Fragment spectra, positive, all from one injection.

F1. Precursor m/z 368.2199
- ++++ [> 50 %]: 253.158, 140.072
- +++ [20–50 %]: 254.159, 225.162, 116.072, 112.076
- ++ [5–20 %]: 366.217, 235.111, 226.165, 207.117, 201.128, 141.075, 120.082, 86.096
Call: Ion C18H30N3O5+, likely [M+H]+ of C18H29N3O5; structure open. Observed at 2.9 min.
Chance of each structure for C18H29N3O5 [M+H]+: CCC(C)C(NC(=O)C1CCCN1C(C)=O)C(=O)N1CCCC1C(=O)O (in silico), p=9%; CC(=O)N1CCCC1C(=O)NC(CC(C)C)C(=O)N1CCCC1C(=O)O (in silico), p=8%; other, p=83%
Peaks: 225.162 C12H21N2O2+; 207.117 C16H15+; 201.128 C14H17O+; 140.072 C7H10NO2+; 120.082 C8H10N+; 116.072 C5H10NO2+; 112.076 C6H10NO+; 86.096 C5H12N+

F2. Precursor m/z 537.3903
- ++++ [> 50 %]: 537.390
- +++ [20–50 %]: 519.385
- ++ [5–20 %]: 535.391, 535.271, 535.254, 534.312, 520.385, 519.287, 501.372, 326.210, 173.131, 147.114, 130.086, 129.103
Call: Composition C30H53N2O6+; not identified further. Likely class: Steroids and steroid derivatives. Observed at 3.7 min.
Peaks: 537.390 C30H53N2O6+ precursor; 519.385 C30H51N2O5+ (H2O lost); 501.372 C30H49N2O4+ (2 H2O lost); 147.114 C6H15N2O2+; 130.086 C6H12NO2+; 129.103 C6H13N2O+

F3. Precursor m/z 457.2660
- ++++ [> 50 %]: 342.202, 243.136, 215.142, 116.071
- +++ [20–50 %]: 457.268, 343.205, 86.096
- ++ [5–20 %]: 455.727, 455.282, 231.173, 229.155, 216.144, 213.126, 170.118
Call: Ion C21H37N4O7+, likely [M+H]+ of C21H36N4O7; structure open. Likely class: Carboxylic acids and derivatives. Observed at 3.2 min.
Chance of each structure for C21H36N4O7 [M+H]+: CC(C)CC(NC(=O)C(N)CCC(=O)O)C(=O)NC(C(=O)N1CCCC1C(=O)O)C(C)C (in silico), p=7%; CCC(C)C(NC(=O)C(N)CCC(=O)O)C(=O)NC(C(=O)N1CCCC1C(=O)O)C(C)C (in silico), p=6%; other, p=87%
Peaks: 457.268 C21H37N4O7+ precursor; 342.202 C16H28N3O5+; 243.136 C11H19N2O4+; 231.173 C11H23N2O3+; 229.155 C11H21N2O3+; 213.126 C10H17N2O3+; 170.118 C9H16NO2+; 116.071 C5H10NO2+; 86.096 C5H12N+

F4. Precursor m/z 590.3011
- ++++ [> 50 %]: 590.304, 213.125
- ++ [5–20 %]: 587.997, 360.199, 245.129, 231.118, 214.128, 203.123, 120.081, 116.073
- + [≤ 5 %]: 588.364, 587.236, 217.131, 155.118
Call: Ion C29H44N5O6S+, likely [M+H]+ of C29H43N5O6S; structure open. Likely class: Polypeptides. Observed at 3.7 min.
Chance of each structure for C29H43N5O6S [M+H]+: CSCCC(NC(=O)C(N)C(C)C)C(=O)NC(Cc1ccccc1)C(=O)N1CCCC1C(=O)N1CCCC1C(=O)O (in silico), p=20%; other, p=80%
Peaks: 590.304 C29H44N5O6S+ precursor; 245.129 C14H17N2O2+; 217.131 C8H17N4O3+; 213.125 C10H17N2O3+; 203.123 C9H19N2OS+; 155.118 C8H15N2O+; 120.081 C8H10N+

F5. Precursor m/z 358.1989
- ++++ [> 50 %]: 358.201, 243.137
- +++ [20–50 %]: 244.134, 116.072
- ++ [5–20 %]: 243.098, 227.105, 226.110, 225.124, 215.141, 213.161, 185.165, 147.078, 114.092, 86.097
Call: Ion C16H28N3O6+, likely [M+H]+ of C16H27N3O6; structure open. Observed at 1.8 min.
Peaks: 358.201 C16H28N3O6+ precursor; 244.134 C15H18NO2+; 243.137 C11H19N2O4+; 243.098 C10H15N2O5+; 227.105 C10H15N2O4+; 226.110 C11H16NO4+; 225.124 C11H17N2O3+; 215.141 C10H19N2O3+; 213.161 C11H21N2O2+; 185.165 C10H21N2O+; 147.078 C5H11N2O3+; 116.072 C5H10NO2+; 114.092 C6H12NO+; 86.097 C5H12N+

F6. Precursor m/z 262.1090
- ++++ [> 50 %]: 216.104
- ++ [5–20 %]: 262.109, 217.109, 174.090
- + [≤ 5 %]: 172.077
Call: Ion C14H16NO4+, likely [M+H]+ of C14H15NO4; structure open. Observed at 3.6 min.
Peaks: 262.109 C14H16NO4+ precursor; 216.104 C13H14NO2+ (CH2O2 lost); 172.077 C11H10NO+ (C3H6O3 lost)

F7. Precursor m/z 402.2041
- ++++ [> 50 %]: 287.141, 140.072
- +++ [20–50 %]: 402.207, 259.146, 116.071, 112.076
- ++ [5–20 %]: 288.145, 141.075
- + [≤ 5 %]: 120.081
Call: Ion C21H28N3O5+, likely [M+H]+ of C21H27N3O5; structure open. Observed at 3.4 min.
Chance of each structure for C21H27N3O5 [M+H]+: CC(=O)N1CCCC1C(=O)NC(Cc1ccccc1)C(=O)N1CCCC1C(=O)O (in silico), p=23%; other, p=77%
Peaks: 402.207 C21H28N3O5+ precursor; 287.141 C16H19N2O3+; 259.146 C15H19N2O2+; 140.072 C7H10NO2+; 120.081 C8H10N+; 116.071 C5H10NO2+; 112.076 C6H10NO+

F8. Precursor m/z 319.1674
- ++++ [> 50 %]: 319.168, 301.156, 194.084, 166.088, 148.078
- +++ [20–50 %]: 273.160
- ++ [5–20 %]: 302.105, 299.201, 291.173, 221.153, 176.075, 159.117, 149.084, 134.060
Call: Ion C17H23N2O4+, likely [M+H]+ of C17H22N2O4; structure open. Observed at 3.6 min.
Peaks: 319.168 C17H23N2O4+ precursor; 301.156 C17H21N2O3+ (H2O lost); 291.173 C16H23N2O3+ (CO lost); 273.160 C16H21N2O2+ (CH2O2 lost); 221.153 C14H21O2+ (C3H2N2O2 lost); 166.088 C9H12NO2+; 159.117 C12H15+; 134.060 C8H8NO+

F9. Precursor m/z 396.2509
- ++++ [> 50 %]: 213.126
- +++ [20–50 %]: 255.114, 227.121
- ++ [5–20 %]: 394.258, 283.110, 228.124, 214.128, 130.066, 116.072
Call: Ion C20H34N3O5+, likely [M+H]+ of C20H33N3O5; structure open. Likely class: Polypeptides. Observed at 3.5 min.
Chance of each structure for C20H33N3O5 [M+H]+: CCCC(=O)NC(C(=O)N1CCCC1C(=O)N1CCCC1C(=O)O)C(C)CC (in silico), p=16%; other, p=84%
Peaks: 213.126 C10H17N2O3+; 130.066 C9H8N+; 116.072 C5H10NO2+

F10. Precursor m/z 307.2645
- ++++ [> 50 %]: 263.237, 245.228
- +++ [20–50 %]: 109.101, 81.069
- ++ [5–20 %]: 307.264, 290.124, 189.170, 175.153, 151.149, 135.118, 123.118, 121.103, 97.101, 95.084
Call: Composition C20H35O2+; not identified further. Likely class: Fatty Acyls. Observed at 0.9 min.
Peaks: 307.264 C20H35O2+ precursor; 263.237 C18H31O+ (C2H4O lost); 245.228 C18H29+ (C2H6O2 lost); 151.149 C11H19+; 135.118 C10H15+; 123.118 C9H15+; 121.103 C9H13+; 109.101 C8H13+; 97.101 C7H13+; 81.069 C6H9+

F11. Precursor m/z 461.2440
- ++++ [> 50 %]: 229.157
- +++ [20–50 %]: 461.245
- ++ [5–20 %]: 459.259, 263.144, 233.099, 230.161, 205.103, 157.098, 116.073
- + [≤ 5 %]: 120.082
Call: Ion C20H37N4O6S+, likely [M+H]+ of C20H36N4O6S; structure open. Observed at 3.1 min.
Chance of each structure for C20H36N4O6S [M+H]+: CCC(C)C(NC(=O)C1CCCN1C(=O)C(CCSC)NC(=O)C(N)C(C)O)C(=O)O (in silico), p=13%; CSCCC(NC(=O)C(N)C(C)O)C(=O)N1CCCC1C(=O)NC(CC(C)C)C(=O)O (in silico), p=6%; other, p=81%
Peaks: 461.245 C20H37N4O6S+ precursor; 229.157 C11H21N2O3+; 157.098 C7H13N2O2+; 120.082 C8H10N+

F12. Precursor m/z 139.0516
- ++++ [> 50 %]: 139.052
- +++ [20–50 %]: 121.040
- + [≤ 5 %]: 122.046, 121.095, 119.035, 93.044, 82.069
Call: Ion C6H7N2O2+, likely [M+H]+ of C6H6N2O2; structure open. Observed at 0.4 min.
Chance of each structure for C6H6N2O2 [M+H]+: Urocanic acid, O=C(O)C=Cc1cnc[nH]1, p=48%; 2-aminonicotinic acid, Nc1ncccc1C(=O)O, p=5%; 4-aminonicotinic acid, Nc1ccncc1C(=O)O, p=3%; other, p=44%
Peaks: 139.052 C6H7N2O2+ precursor; 121.040 C6H5N2O+ (H2O lost); 93.044 C5H5N2+ (CH2O2 lost)

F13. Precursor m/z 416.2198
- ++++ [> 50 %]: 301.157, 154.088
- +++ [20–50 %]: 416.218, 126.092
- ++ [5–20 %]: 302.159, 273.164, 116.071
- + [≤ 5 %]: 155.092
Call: Ion C22H30N3O5+, likely [M+H]+ of C22H29N3O5; structure open. Observed at 3.7 min.
Peaks: 416.218 C22H30N3O5+ precursor; 301.157 C17H21N2O3+; 273.164 C21H21+; 154.088 C8H12NO2+; 126.092 C7H12NO+; 116.071 C5H10NO2+

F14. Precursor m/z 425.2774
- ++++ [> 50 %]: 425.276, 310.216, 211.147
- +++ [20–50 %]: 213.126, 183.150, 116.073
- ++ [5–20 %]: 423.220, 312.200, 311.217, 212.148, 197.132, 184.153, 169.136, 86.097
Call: Ion C21H37N4O5+, likely [M+H]+ of C21H36N4O5; structure open. Observed at 3.0 min.
Chance of each structure for C21H36N4O5 [M+H]+: CC(C)CC(N)C(=O)N1CCCC1C(=O)NC(C(=O)N1CCCC1C(=O)O)C(C)C (in silico), p=7%; CCC(C)C(N)C(=O)N1CCCC1C(=O)NC(C(=O)N1CCCC1C(=O)O)C(C)C (in silico), p=5%; other, p=88%
Peaks: 425.276 C21H37N4O5+ precursor; 312.200 C20H26NO2+; 310.216 C16H28N3O3+; 213.126 C10H17N2O3+; 211.147 C11H19N2O2+; 197.132 C15H17+; 183.150 C10H19N2O+; 169.136 C9H17N2O+; 86.097 C5H12N+

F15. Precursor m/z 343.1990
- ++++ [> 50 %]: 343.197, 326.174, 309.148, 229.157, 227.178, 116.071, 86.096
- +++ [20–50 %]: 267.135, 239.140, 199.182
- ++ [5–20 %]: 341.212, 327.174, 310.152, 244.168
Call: Ion C15H27N4O5+, likely [M+H]+ of C15H26N4O5; structure open. Observed at 2.4 min.
Peaks: 343.197 C15H27N4O5+ precursor; 326.174 C15H24N3O5+ (NH3 lost); 267.135 C13H19N2O4+ (C2H8N2O lost); 239.140 C12H19N2O3+; 229.157 C11H21N2O3+; 227.178 C12H23N2O2+; 199.182 C11H23N2O+; 116.071 C5H10NO2+; 86.096 C5H12N+

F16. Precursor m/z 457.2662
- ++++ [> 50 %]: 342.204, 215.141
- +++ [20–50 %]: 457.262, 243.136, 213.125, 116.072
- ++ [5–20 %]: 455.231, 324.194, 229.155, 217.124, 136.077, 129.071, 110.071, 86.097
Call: Ion C21H37N4O7+, likely [M+H]+ of C21H36N4O7; structure open. Observed at 2.8 min.
Chance of each structure for C21H36N4O7 [M+H]+: CC(C)CC(NC(=O)C(N)CCC(=O)O)C(=O)NC(C(=O)N1CCCC1C(=O)O)C(C)C (in silico), p=7%; CCC(C)C(NC(=O)C(N)CCC(=O)O)C(=O)NC(C(=O)N1CCCC1C(=O)O)C(C)C (in silico), p=6%; other, p=87%
Peaks: 342.204 C16H28N3O5+; 324.194 C16H26N3O4+; 243.136 C11H19N2O4+; 229.155 C11H21N2O3+; 217.124 C14H17O2+; 215.141 C10H19N2O3+; 213.125 C10H17N2O3+; 136.077 C8H10NO+; 129.071 C10H9+; 116.072 C5H10NO2+; 110.071 C5H8N3+; 86.097 C5H12N+

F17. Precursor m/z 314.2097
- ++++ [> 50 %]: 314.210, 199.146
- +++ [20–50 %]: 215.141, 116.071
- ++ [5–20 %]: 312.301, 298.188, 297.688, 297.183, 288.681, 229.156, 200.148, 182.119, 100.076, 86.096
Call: Ion C15H28N3O4+, likely [M+H]+ of C15H27N3O4; structure open. Observed at 2.1 min.
Peaks: 314.210 C15H28N3O4+ precursor; 297.183 C15H25N2O4+ (NH3 lost); 229.156 C11H21N2O3+ (C4H7NO lost); 215.141 C10H19N2O3+ (C5H9NO lost); 199.146 C10H19N2O2+; 182.119 C10H16NO2+; 116.071 C5H10NO2+; 100.076 C5H10NO+; 86.096 C5H12N+

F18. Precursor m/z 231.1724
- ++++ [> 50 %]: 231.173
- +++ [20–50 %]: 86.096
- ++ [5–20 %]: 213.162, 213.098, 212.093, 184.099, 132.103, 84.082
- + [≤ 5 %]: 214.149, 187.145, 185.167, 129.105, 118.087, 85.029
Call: Ion C11H23N2O3+, likely [M+H]+ of C11H22N2O3; structure open. Likely class: Carboxylic acids and derivatives. Observed at 1.8 min.
Chance of each structure for C11H22N2O3 [M+H]+: CCCCNCC(=O)NC(C(=O)O)C(C)C, p=30%; H-Ile-Val-OH, CCC(C)C(N)C(=O)NC(C(=O)O)C(C)C, p=3%; Valylleucine, CC(C)CC(NC(=O)C(N)C(C)C)C(=O)O, p=3%; other, p=64%
Peaks: 231.173 C11H23N2O3+ precursor; 213.162 C11H21N2O2+ (H2O lost); 187.145 C9H19N2O2+ (C2H4O lost); 185.167 C10H21N2O+ (CH2O2 lost); 132.103 C6H14NO2+ (C5H9NO lost); 118.087 C5H12NO2+; 86.096 C5H12N+; 85.029 C4H5O2+; 84.082 C5H10N+

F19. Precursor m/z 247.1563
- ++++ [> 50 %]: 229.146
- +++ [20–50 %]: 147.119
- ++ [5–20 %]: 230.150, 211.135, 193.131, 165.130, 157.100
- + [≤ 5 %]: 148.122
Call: Composition C12H23O5+; not identified further. Another ion of the same compound would help confirm this. Observed at 3.4 min.
Peaks: 229.146 C12H21O4+ (H2O lost); 211.135 C12H19O3+ (2 H2O lost)

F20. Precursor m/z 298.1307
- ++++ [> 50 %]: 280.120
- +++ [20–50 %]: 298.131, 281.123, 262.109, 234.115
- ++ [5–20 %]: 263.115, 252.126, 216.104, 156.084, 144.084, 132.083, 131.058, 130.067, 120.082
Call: Level 3: related to the [M+H]+ ion of a known compound, O=CC(NC(Cc1ccccc1)C(=O)O)C(O)C(O)C(O)CO, with -CH2O (-30.0106 Da). Ion C14H20NO6+, neutral C14H19NO6. The formula is firmer than the structure. Observed at 1.6 min.
Peaks: 298.131 C14H20NO6+ precursor; 280.120 C14H18NO5+ (H2O lost); 262.109 C14H16NO4+ (2 H2O lost); 252.126 C13H18NO4+ (CH2O2 lost); 234.115 C13H16NO3+ (CH2O2 + H2O lost); 216.104 C13H14NO2+ (CH6O4 lost); 130.067 C9H8N+; 120.082 C8H10N+

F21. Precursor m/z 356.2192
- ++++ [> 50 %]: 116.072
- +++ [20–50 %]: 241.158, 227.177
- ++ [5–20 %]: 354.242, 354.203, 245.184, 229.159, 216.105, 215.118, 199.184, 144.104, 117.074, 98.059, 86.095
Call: Ion C17H30N3O5+, likely [M+H]+ of C17H29N3O5; structure open. Likely class: Carboxylic acids and derivatives. Observed at 3.2 min.
Peaks: 229.159 C16H21O+; 227.177 C12H23N2O2+; 144.104 C7H14NO2+; 116.072 C5H10NO2+; 98.059 C5H8NO+

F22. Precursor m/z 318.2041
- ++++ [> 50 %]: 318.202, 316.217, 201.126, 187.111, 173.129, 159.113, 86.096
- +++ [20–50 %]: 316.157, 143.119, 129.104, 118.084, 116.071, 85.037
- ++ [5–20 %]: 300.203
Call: Ion C14H28N3O5+, likely [M+H]+ of C14H27N3O5; structure open. Likely class: Carboxylic acids and derivatives. Observed at 2.3 min.
Peaks: 318.202 C14H28N3O5+ precursor; 201.126 C9H17N2O3+; 187.111 C13H15O+; 173.129 C8H17N2O2+; 159.113 C7H15N2O2+; 143.119 C7H15N2O+; 129.104 C6H13N2O+; 116.071 C5H10NO2+; 86.096 C5H12N+

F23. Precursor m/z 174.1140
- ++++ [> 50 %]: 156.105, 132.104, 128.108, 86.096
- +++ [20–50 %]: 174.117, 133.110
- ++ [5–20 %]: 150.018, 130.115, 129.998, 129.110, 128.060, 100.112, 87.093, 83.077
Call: [M+H]+, C8H15NO3, CC(=O)NC(CC(C)C)C(=O)O, N-acetyl-l-leucine [level 2] Isomers are not excluded. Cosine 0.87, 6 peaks. Observed at 2.5 min.
Peaks: 132.104 C6H14NO2+ (C2H2O lost); 128.108 C7H14NO+ (CH2O2 lost); 86.096 C5H12N+ (C3H4O3 lost)

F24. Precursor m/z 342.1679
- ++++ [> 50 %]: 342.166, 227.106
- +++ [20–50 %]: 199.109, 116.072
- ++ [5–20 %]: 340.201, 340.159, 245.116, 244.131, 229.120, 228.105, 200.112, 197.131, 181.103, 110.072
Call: Ion C15H24N3O6+, likely [M+H]+ of C15H23N3O6; structure open. Observed at 1.6 min.
Chance of each structure for C15H23N3O6 [M+H]+: Pro-Glu-Pro, O=C(O)CCC(NC(=O)C1CCCN1)C(=O)N1CCCC1C(=O)O, p=24%; other, p=76%
Peaks: 342.166 C15H24N3O6+ precursor; 245.116 C10H17N2O5+ (C5H7NO lost); 244.131 C10H18N3O4+ (C5H6O2 lost); 229.120 C10H17N2O4+; 199.109 C9H15N2O3+; 197.131 C10H17N2O2+; 181.103 C14H13+; 116.072 C5H10NO2+; 110.072 C5H8N3+

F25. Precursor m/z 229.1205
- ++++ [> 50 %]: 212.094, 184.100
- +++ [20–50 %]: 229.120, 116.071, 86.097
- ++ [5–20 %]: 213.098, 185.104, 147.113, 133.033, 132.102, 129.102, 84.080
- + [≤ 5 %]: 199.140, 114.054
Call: Ion C10H17N2O4+, likely [M+H]+ of C10H16N2O4; structure open. Likely class: Carboxylic acids and derivatives. Observed at 1.8 min.
Chance of each structure for C10H16N2O4 [M+H]+: NC(=O)CCCC(=O)N1CCCC1C(=O)O (in silico), p=22%; CC(CC(N)=O)C(=O)N1CCCC1C(=O)O, p=5%; other, p=73%
Peaks: 229.120 C10H17N2O4+ precursor; 212.094 C10H14NO4+ (NH3 lost); 147.113 C6H15N2O2+ (C4H2O2 lost); 132.102 C6H14NO2+ (C4H3NO2 lost); 129.102 C6H13N2O+; 116.071 C5H10NO2+; 114.054 C5H8NO2+; 86.097 C5H12N+; 84.080 C5H10N+

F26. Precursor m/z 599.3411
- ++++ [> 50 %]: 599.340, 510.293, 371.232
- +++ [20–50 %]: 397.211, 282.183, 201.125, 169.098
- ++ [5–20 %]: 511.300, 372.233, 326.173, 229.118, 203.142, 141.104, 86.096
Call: Ion C27H47N6O9+, likely [M+H]+ of C27H46N6O9; structure open. Likely class: Polypeptides. Observed at 3.0 min.
Peaks: 599.340 C27H47N6O9+ precursor; 510.293 C24H40N5O7+ (C3H7NO2 lost); 397.211 C18H29N4O6+; 326.173 C15H24N3O5+; 282.183 C14H24N3O3+; 201.125 C9H17N2O3+; 169.098 C8H13N2O2+; 141.104 C7H13N2O+; 86.096 C5H12N+

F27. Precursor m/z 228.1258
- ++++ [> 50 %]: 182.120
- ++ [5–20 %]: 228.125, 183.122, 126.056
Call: Ion C11H18NO4+, likely [M+H]+ of C11H17NO4; structure open. Likely class: Carboxylic acids and derivatives. Observed at 3.3 min.
Chance of each structure for C11H17NO4 [M+H]+: 2-(2,6-dioxopiperidin-1-yl)-4-methylpentanoic acid, CC(C)CC(C(=O)O)N1C(=O)CCCC1=O, p=14%; 2-(2,6-dioxopiperidin-1-yl)-3-methylpentanoic acid, CCC(C)C(C(=O)O)N1C(=O)CCCC1=O, p=14%; 2-(2,6-dioxopiperidin-1-yl)hexanoic acid, CCCCC(C(=O)O)N1C(=O)CCCC1=O, p=8%; other, p=64%
Peaks: 228.125 C11H18NO4+ precursor; 182.120 C10H16NO2+ (CH2O2 lost); 126.056 C6H8NO2+

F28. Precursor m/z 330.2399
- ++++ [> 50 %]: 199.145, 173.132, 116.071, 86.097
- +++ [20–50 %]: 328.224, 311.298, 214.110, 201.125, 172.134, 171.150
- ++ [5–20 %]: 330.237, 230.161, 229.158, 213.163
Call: Ion C16H32N3O4+, likely [M+H]+ of C16H31N3O4; structure open. Observed at 2.6 min.
Peaks: 330.237 C16H32N3O4+ precursor; 214.110 C10H16NO4+; 201.125 C9H17N2O3+; 199.145 C10H19N2O2+; 172.134 C9H18NO2+; 171.150 C9H19N2O+; 116.071 C5H10NO2+; 86.097 C5H12N+

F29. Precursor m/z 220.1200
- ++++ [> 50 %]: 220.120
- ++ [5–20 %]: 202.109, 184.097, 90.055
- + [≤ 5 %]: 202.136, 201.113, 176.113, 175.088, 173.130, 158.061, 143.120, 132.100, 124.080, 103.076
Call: Composition C9H18NO5+; not identified further. Observed at 1.6 min.
Chance of each structure for C9H17NO5 [M+H]+: pantothenic acid, CC(C)(CO)C(O)C(=O)NCCC(=O)O, p=39%; Hyacinthacine c4, CC1C(O)C(O)C2C(O)C(O)C(CO)N12, p=4%; other, p=57%
Peaks: 220.120 C9H18NO5+ precursor; 202.109 C9H16NO4+ (H2O lost); 184.097 C9H14NO3+ (2 H2O lost); 103.076 C5H11O2+; 90.055 C3H8NO2+

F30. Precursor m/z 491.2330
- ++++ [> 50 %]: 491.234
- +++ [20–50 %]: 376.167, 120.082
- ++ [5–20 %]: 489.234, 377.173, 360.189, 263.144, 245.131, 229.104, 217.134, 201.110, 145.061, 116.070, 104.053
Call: Ion C24H35N4O5S+, likely [M+H]+ of C24H34N4O5S; structure open. Observed at 3.5 min.
Chance of each structure for C24H34N4O5S [M+H]+: CSCCC(N)C(=O)N1CCCC1C(=O)NC(Cc1ccccc1)C(=O)N1CCCC1C(=O)O (in silico), p=22%; other, p=78%
Peaks: 491.234 C24H35N4O5S+ precursor; 376.167 C22H22N3O3+; 217.134 C13H17N2O+; 145.061 C5H9N2O3+; 120.082 C8H10N+; 104.053 C4H10NS+

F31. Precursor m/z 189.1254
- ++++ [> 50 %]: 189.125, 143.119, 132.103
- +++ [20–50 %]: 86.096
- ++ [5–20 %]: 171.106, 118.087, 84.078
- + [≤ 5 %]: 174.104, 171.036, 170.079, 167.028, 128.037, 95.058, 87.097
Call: Ion C8H17N2O3+, likely [M+H]+ of C8H16N2O3; structure open. Likely class: Carboxylic acids and derivatives. Observed at 1.2 min.
Chance of each structure for C8H16N2O3 [M+H]+: Gly-Ile, CCC(C)C(NC(=O)CN)C(=O)O, p=17%; other, p=83%
Peaks: 189.125 C8H17N2O3+ precursor; 143.119 C7H15N2O+ (CH2O2 lost); 132.103 C6H14NO2+ (C2H3NO lost); 118.087 C5H12NO2+ (C3H5NO lost); 86.096 C5H12N+

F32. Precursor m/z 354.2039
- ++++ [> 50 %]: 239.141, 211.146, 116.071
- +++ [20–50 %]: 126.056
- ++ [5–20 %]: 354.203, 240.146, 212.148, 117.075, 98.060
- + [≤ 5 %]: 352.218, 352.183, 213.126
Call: Ion C17H28N3O5+, likely [M+H]+ of C17H27N3O5; structure open. Likely class: Carboxylic acids and derivatives. Observed at 2.9 min.
Chance of each structure for C17H27N3O5 [M+H]+: CCC(C)C(NC(=O)C1CCCN1C=O)C(=O)N1CCCC1C(=O)O (in silico), p=12%; CC(C)CC(NC(=O)C1CCCN1C=O)C(=O)N1CCCC1C(=O)O (in silico), p=6%; other, p=82%
Peaks: 354.203 C17H28N3O5+ precursor; 239.141 C12H19N2O3+; 213.126 C15H17O+; 211.146 C11H19N2O2+; 126.056 C6H8NO2+; 116.071 C5H10NO2+; 98.060 C5H8NO+

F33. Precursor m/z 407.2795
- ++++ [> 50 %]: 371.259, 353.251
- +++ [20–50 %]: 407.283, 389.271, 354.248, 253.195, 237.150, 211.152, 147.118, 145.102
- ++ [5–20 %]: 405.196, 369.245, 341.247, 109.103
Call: Composition C24H39O5+; not identified further. Observed at 3.8 min.
Peaks: 407.283 C24H39O5+ precursor; 389.271 C24H37O4+ (H2O lost); 371.259 C24H35O3+ (2 H2O lost); 353.251 C24H33O2+ (3 H2O lost); 341.247 C23H33O2+ (CH6O3 lost); 237.150 C14H21O3+; 147.118 C11H15+; 145.102 C11H13+; 109.103 C8H13+

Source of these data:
Species: Mus musculus
Instrument: maXis
Strain: C57Bl/6
Time: 11 months
Antibiotics: none
Material: feces
Method: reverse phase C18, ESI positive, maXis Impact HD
Treatment: high-fat diet
Genotype: Cd8a knockout
Health: NASH, HCC, CD8KO
Extract: ethanol-water (9:1)
Study: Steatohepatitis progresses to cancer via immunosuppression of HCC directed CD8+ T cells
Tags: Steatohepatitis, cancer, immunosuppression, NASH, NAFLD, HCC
